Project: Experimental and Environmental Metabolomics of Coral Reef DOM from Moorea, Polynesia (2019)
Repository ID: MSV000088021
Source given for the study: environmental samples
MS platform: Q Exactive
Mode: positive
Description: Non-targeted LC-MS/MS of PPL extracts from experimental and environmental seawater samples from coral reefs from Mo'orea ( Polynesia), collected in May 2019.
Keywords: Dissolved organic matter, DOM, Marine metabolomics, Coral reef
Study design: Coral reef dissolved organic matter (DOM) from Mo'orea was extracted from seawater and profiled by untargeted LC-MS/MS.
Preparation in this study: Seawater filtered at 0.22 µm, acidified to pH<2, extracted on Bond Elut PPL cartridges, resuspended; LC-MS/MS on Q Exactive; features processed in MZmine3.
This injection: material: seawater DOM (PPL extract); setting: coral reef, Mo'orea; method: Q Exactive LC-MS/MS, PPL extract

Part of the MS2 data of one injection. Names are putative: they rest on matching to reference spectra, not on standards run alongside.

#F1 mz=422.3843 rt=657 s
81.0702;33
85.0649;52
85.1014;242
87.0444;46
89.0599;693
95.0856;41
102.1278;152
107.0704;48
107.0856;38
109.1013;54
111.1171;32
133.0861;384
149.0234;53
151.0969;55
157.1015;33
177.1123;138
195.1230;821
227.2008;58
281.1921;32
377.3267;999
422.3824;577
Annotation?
Likely formula C23H48O5 ([M+NH4]+, ion C23H52NO5+). Likely class: Organooxygen compounds. Estimated probability 0.97.
Possible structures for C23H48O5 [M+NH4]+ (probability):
45% 2-[2-[2-(2-pentadecoxyethoxy)ethoxy]ethoxy]ethanol, CCCCCCCCCCCCCCCOCCOCCOCCOCCO
3% CCCCCCCCCCCC(C)CCOCCOCCOCCOCCO (in silico)
52% not listed

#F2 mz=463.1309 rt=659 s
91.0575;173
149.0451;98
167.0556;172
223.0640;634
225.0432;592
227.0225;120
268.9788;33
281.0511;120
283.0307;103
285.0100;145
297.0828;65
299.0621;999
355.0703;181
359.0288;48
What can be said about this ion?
C23H25F3N2O5S, [M+H-2H2O]+, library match (level 2). SMILES FC(F)(F)Oc1ccc(N2CC(C)N(S(=O)(=O)c3cccc4c3CC(C(=O)O)C4)C(C)C2)cc1

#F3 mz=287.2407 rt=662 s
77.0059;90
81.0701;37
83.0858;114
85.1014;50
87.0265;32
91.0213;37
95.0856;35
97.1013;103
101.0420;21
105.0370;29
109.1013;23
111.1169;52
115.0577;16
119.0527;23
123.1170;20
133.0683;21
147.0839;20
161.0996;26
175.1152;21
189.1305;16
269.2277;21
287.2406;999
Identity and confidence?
Likely formula C17H34OS ([M+H]+, ion C17H35OS+). Estimated probability 0.95.

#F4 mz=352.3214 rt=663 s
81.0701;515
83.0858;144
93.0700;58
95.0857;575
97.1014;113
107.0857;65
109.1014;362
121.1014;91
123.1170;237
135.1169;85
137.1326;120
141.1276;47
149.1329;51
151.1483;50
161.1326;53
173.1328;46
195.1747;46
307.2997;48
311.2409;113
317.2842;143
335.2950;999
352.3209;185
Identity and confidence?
Ion formula C22H42NO2+; adduct and structure open. Estimated probability 1.00.

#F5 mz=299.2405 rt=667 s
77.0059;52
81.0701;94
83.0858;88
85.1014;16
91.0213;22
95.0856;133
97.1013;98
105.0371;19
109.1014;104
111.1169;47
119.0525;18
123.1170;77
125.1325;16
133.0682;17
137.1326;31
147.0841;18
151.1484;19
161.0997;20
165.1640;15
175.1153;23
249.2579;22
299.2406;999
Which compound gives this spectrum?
Likely formula C18H34OS ([M+H]+, ion C18H35OS+). Estimated probability 0.91.

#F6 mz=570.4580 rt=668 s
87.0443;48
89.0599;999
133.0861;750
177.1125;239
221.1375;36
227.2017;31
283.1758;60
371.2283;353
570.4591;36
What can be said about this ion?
Likely formula C29H60O9 ([M+NH4]+, ion C29H64NO9+). Likely class: Organooxygen compounds. Estimated probability 0.95.
Possible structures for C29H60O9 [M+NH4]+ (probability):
26% CCCCCCCCCCCC(C)OCCOCCOCCOCCOCCOCCOCCOCCO
14% CCCCCCCCCCCCCOCCOCCOCCOCCOCCOCCOCCOCCO
4% CCCCCCCCCCC(CC)OCCOCCOCCOCCOCCOCCOCCOCCO (in silico)
3% CCCCCCC(CCCCCC)OCCOCCOCCOCCOCCOCCOCCOCCO (in silico)
53% not listed

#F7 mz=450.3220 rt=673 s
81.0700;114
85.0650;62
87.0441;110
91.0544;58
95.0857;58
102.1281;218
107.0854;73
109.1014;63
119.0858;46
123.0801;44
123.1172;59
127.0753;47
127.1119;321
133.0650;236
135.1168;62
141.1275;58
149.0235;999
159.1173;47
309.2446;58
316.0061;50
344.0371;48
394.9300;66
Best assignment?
Ion formula C26H44NO5+; adduct and structure open. Estimated probability 0.98.

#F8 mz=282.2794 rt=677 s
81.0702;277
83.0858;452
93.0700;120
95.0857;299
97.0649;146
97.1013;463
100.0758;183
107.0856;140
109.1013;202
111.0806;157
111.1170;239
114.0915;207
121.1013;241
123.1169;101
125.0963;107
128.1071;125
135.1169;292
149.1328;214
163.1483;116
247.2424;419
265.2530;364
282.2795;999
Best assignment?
Ion formula C18H36NO+; adduct and structure open. Likely class: Fatty Acyls. Estimated probability 1.00.
